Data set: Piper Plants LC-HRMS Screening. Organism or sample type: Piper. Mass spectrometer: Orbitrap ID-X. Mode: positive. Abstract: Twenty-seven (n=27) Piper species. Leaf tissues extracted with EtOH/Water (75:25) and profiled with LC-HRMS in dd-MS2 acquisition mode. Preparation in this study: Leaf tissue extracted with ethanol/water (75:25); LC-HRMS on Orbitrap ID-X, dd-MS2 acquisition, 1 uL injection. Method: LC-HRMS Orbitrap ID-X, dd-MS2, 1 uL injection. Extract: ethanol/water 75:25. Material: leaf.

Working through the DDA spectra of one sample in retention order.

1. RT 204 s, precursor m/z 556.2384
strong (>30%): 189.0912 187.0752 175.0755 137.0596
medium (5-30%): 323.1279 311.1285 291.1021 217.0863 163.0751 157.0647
[M+NH4]+ of C26H34O12; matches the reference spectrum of COc1cc(C(O)C2COC(c3ccc(OC4OC(CO)C(O)C(O)C4O)c(OC)c3)C2CO)ccc1O. Regioisomers cannot be ruled out by MS2.
Assigned peaks: 291.1021: C19H15O3+ | 217.0863: C13H13O3+ | 189.0912: C12H13O2+ | 187.0752: C12H11O2+ | 175.0755: C11H11O2+ | 163.0751: C10H11O2+ | 157.0647: C11H9O+ | 137.0596: C8H9O2+

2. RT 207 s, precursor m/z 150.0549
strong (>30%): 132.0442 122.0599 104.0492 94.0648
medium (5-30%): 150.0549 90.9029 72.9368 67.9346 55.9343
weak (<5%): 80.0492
Ion formula C8H8NO2+; adduct and structure open.
Assigned peaks: 150.0549: C8H8NO2+ (precursor) | 132.0442: C8H6NO+ | 122.0599: C7H8NO+ | 104.0492: C7H6N+ | 94.0648: C6H8N+ | 80.0492: C5H6N+

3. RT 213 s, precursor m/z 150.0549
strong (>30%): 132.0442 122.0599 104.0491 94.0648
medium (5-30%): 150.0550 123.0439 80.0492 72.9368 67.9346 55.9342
Ion formula C8H8NO2+; adduct and structure open.
Assigned peaks: 150.0550: C8H8NO2+ (precursor) | 132.0442: C8H6NO+ | 123.0439: C7H7O2+ | 122.0599: C7H8NO+ | 104.0491: C7H6N+ | 94.0648: C6H8N+ | 80.0492: C5H6N+

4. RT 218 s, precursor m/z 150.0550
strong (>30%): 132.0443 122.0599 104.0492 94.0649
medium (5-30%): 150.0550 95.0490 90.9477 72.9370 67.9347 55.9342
Ion formula C8H8NO2+; adduct and structure open.
Assigned peaks: 150.0550: C8H8NO2+ (precursor) | 132.0443: C8H6NO+ | 122.0599: C7H8NO+ | 104.0492: C7H6N+ | 95.0490: C6H7O+ | 94.0649: C6H8N+

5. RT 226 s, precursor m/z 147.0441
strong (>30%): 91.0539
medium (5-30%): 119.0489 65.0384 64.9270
Ion formula C9H7O2+; adduct and structure open.
Assigned peaks: 119.0489: C8H7O+ | 91.0539: C7H7+ | 65.0384: C5H5+

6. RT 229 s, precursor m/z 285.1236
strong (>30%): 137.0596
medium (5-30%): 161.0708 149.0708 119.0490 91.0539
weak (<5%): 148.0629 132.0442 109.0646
Ion C16H17N2O3+, likely [M+H]+ of C16H16N2O3; structure open.
Assigned peaks: 161.0708: C9H9N2O+ | 149.0708: C8H9N2O+ | 137.0596: C8H9O2+ | 132.0442: C8H6NO+ | 119.0490: C8H7O+ | 91.0539: C7H7+

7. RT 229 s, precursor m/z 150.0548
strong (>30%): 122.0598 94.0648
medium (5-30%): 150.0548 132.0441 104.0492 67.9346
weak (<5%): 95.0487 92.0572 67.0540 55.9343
Ion C8H8NO2+, likely [M+H]+ of C8H7NO2; structure open.
Candidates for C8H7NO2 [M+H]+, with the chance of each: 5,6-Dihydroxyindole, Oc1cc2cc[nH]c2cc1O, p=0.30 | 3H-indole-2,3-diol, OC1=Nc2ccccc2C1O, p=0.04 | other, p=0.66
Assigned peaks: 150.0548: C8H8NO2+ (precursor) | 132.0441: C8H6NO+ | 122.0598: C7H8NO+ | 104.0492: C7H6N+ | 94.0648: C6H8N+

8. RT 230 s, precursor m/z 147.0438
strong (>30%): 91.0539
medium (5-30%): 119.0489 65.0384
Ion formula C9H7O2+; adduct and structure open.
Assigned peaks: 119.0489: C8H7O+ | 91.0539: C7H7+ | 65.0384: C5H5+

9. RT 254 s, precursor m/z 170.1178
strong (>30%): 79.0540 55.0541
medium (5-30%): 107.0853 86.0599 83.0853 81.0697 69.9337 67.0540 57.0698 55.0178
Level 3: related to the [M+H-H2O]+ ion of Azelaic acid, O=C(O)CCCCCCCC(=O)O, with +HN -O (-0.9840 Da). That gives C9H16NO2+. Suggests O replaced by NH (such as acid to amide). Treat the relationship as a lead only.
Assigned peaks: 107.0853: C8H11+ | 86.0599: C4H8NO+ | 83.0853: C6H11+ | 81.0697: C6H9+ | 79.0540: C6H7+ | 67.0540: C5H7+ | 55.0541: C4H7+ | 55.0178: C3H3O+

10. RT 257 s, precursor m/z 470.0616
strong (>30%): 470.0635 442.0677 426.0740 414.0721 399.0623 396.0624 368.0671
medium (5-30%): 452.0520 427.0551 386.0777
No annotation.

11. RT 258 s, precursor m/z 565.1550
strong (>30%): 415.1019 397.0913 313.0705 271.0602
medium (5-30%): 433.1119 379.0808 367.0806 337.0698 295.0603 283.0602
Ion C26H29O14+, likely [M+H]+ of C26H28O14; structure open.
Candidates for C26H28O14 [M+H]+, with the chance of each: O=c1cc(-c2ccc(O)cc2)oc2c(C3OC(CO)C(O)C(O)C3OC3OCC(O)C(O)C3O)c(O)cc(O)c12, p=0.34 | Isovitexin 2''-O-arabinoside, O=c1cc(-c2ccc(O)cc2)oc2cc(O)c(C3OC(CO)C(O)C(O)C3OC3OCC(O)C(O)C3O)c(O)c12, p=0.13 | other, p=0.53
Assigned peaks: 433.1119: C21H21O10+ | 415.1019: C21H19O9+ | 397.0913: C21H17O8+ | 367.0806: C20H15O7+ | 337.0698: C19H13O6+ | 313.0705: C17H13O6+ | 295.0603: C17H11O5+ | 283.0602: C16H11O5+ | 271.0602: C15H11O5+

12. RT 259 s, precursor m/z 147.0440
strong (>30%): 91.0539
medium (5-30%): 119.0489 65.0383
Ion formula C9H7O2+; adduct and structure open.
Assigned peaks: 119.0489: C8H7O+ | 91.0539: C7H7+ | 65.0383: C5H5+

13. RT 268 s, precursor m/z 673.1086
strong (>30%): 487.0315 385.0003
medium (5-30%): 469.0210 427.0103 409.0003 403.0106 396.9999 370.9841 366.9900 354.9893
No confident match or formula.

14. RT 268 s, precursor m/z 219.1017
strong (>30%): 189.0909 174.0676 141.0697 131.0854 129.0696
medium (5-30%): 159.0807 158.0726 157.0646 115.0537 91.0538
Ion formula C13H15O3+; adduct and structure open.
Assigned peaks: 189.0909: C12H13O2+ | 174.0676: C11H10O2+• | 159.0807: C11H11O+ | 158.0726: C11H10O+• | 157.0646: C11H9O+ | 141.0697: C11H9+ | 131.0854: C10H11+ | 129.0696: C10H9+ | 115.0537: C9H7+ | 91.0538: C7H7+

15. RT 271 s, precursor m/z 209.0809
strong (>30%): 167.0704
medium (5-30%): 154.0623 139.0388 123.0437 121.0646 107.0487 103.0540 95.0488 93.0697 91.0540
Ion formula C11H13O4+; adduct and structure open.
Assigned peaks: 167.0704: C9H11O3+ | 154.0623: C8H10O3+• | 139.0388: C7H7O3+ | 123.0437: C7H7O2+ | 121.0646: C8H9O+ | 107.0487: C7H7O+ | 103.0540: C8H7+ | 95.0488: C6H7O+ | 93.0697: C7H9+ | 91.0540: C7H7+

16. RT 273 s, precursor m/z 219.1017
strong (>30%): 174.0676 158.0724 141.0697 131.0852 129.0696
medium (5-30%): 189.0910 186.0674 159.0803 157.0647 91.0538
Ion formula C13H15O3+; adduct and structure open.
Assigned peaks: 189.0910: C12H13O2+ | 186.0674: C12H10O2+• | 174.0676: C11H10O2+• | 159.0803: C11H11O+ | 158.0724: C11H10O+• | 157.0647: C11H9O+ | 141.0697: C11H9+ | 131.0852: C10H11+ | 129.0696: C10H9+ | 91.0538: C7H7+

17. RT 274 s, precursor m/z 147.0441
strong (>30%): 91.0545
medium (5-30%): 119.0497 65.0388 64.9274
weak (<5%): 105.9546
Ion formula C9H7O2+; adduct and structure open.
Assigned peaks: 119.0497: C8H7O+ | 91.0545: C7H7+ | 65.0388: C5H5+

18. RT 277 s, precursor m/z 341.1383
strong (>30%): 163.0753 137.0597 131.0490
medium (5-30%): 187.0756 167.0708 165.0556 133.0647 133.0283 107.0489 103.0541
Ion formula C20H21O5+; adduct and structure open.
Candidates for C20H20O5 [M+H]+, with the chance of each: COc1cc(C=CCOCC=Cc2ccc3c(c2)OCO3)ccc1O, p=0.26 | COc1cc(C=C(C)Oc2ccc(C=CC=O)cc2OC)ccc1O (in silico), p=0.03 | other, p=0.71
Assigned peaks: 187.0756: C12H11O2+ | 167.0708: C9H11O3+ | 163.0753: C10H11O2+ | 137.0597: C8H9O2+ | 133.0647: C9H9O+ | 133.0283: C8H5O2+ | 131.0490: C9H7O+ | 107.0489: C7H7O+ | 103.0541: C8H7+

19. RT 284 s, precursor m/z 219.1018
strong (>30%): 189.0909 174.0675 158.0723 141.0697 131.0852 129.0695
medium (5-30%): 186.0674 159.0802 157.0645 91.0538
Ion formula C13H15O3+; adduct and structure open. Possibly formed in the source.
Assigned peaks: 189.0909: C12H13O2+ | 186.0674: C12H10O2+• | 174.0675: C11H10O2+• | 159.0802: C11H11O+ | 158.0723: C11H10O+• | 157.0645: C11H9O+ | 141.0697: C11H9+ | 131.0852: C10H11+ | 129.0695: C10H9+ | 91.0538: C7H7+

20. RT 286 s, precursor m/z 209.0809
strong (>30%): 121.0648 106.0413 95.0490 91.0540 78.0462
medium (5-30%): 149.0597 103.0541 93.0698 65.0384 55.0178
Ion formula C11H13O4+; adduct and structure open.
Assigned peaks: 149.0597: C9H9O2+ | 121.0648: C8H9O+ | 106.0413: C7H6O+• | 103.0541: C8H7+ | 95.0490: C6H7O+ | 93.0698: C7H9+ | 91.0540: C7H7+ | 78.0462: C6H6+• | 65.0384: C5H5+ | 55.0178: C3H3O+

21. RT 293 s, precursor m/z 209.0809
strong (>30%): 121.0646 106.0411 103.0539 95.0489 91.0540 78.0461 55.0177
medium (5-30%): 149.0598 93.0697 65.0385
Ion formula C11H13O4+; adduct and structure open.
Assigned peaks: 149.0598: C9H9O2+ | 121.0646: C8H9O+ | 106.0411: C7H6O+• | 103.0539: C8H7+ | 95.0489: C6H7O+ | 93.0697: C7H9+ | 91.0540: C7H7+ | 78.0461: C6H6+• | 65.0385: C5H5+ | 55.0177: C3H3O+

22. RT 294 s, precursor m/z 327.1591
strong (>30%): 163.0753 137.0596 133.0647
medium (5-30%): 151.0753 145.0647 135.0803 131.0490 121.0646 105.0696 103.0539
Ion formula C20H23O4+; adduct and structure open.
Candidates, with the chance of each: Secoisolariciresinol, COc1cc(CC(CO)C(CO)Cc2ccc(O)c(OC)c2)ccc1O as [M+H-2H2O]+, p=0.30 | COc1ccc2c(c1)CC(C1COc3ccc(OC)cc3C1)CO2 as [M+H]+, p=0.03 | other, p=0.67
Assigned peaks: 163.0753: C10H11O2+ | 151.0753: C9H11O2+ | 145.0647: C10H9O+ | 137.0596: C8H9O2+ | 135.0803: C9H11O+ | 133.0647: C9H9O+ | 131.0490: C9H7O+ | 121.0646: C8H9O+ | 105.0696: C8H9+ | 103.0539: C8H7+

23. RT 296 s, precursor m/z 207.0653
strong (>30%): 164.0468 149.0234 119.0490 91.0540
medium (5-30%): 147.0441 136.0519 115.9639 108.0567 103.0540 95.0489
Ion formula C11H11O4+; adduct and structure open.
Assigned peaks: 164.0468: C9H8O3+• | 149.0234: C8H5O3+ | 147.0441: C9H7O2+ | 136.0519: C8H8O2+• | 119.0490: C8H7O+ | 108.0567: C7H8O+• | 103.0540: C8H7+ | 95.0489: C6H7O+ | 91.0540: C7H7+

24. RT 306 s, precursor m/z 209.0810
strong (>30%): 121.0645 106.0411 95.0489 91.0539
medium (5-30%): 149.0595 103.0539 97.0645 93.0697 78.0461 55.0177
Ion formula C11H13O4+; adduct and structure open.
Assigned peaks: 149.0595: C9H9O2+ | 121.0645: C8H9O+ | 106.0411: C7H6O+• | 103.0539: C8H7+ | 97.0645: C6H9O+ | 95.0489: C6H7O+ | 93.0697: C7H9+ | 91.0539: C7H7+ | 78.0461: C6H6+• | 55.0177: C3H3O+

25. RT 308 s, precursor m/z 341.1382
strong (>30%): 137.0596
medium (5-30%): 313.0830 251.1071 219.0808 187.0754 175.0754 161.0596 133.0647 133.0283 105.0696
Ion formula C20H21O5+; adduct and structure open.
Assigned peaks: 251.1071: C17H15O2+ | 219.0808: C16H11O+ | 187.0754: C12H11O2+ | 175.0754: C11H11O2+ | 161.0596: C10H9O2+ | 137.0596: C8H9O2+ | 133.0647: C9H9O+ | 133.0283: C8H5O2+ | 105.0696: C8H9+

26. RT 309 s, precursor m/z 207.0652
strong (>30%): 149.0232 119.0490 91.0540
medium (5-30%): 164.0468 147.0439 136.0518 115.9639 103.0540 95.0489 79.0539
Ion formula C11H11O4+; adduct and structure open.
Assigned peaks: 164.0468: C9H8O3+• | 149.0232: C8H5O3+ | 147.0439: C9H7O2+ | 136.0518: C8H8O2+• | 119.0490: C8H7O+ | 103.0540: C8H7+ | 95.0489: C6H7O+ | 91.0540: C7H7+ | 79.0539: C6H7+

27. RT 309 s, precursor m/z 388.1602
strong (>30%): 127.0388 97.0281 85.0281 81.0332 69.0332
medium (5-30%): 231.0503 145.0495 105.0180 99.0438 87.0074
Ion C17H26NO9+, likely [M+NH4]+ of C17H22O9; structure open.
Candidates for C17H22O9 [M+NH4]+, with the chance of each: O=C(O)CC(=O)OCC1OC(OCCc2ccccc2)C(O)C(O)C1O (in silico), p=0.15 | other, p=0.85
Assigned peaks: 231.0503: C9H11O7+ | 145.0495: C6H9O4+ | 127.0388: C6H7O3+ | 105.0180: C3H5O4+ | 99.0438: C5H7O2+ | 97.0281: C5H5O2+ | 87.0074: C3H3O3+ | 85.0281: C4H5O2+ | 81.0332: C5H5O+ | 69.0332: C4H5O+

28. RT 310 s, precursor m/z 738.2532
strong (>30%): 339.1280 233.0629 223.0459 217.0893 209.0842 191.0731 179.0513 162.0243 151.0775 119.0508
Unassigned.

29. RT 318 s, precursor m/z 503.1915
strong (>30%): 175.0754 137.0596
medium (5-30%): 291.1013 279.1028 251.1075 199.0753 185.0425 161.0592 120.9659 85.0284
Ion formula C26H31O10+; adduct and structure open.
Assigned peaks: 291.1013: C19H15O3+ | 199.0753: C13H11O2+ | 175.0754: C11H11O2+ | 161.0592: C10H9O2+ | 137.0596: C8H9O2+ | 85.0284: C4H5O2+

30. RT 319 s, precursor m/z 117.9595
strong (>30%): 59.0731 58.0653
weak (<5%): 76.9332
No annotation.
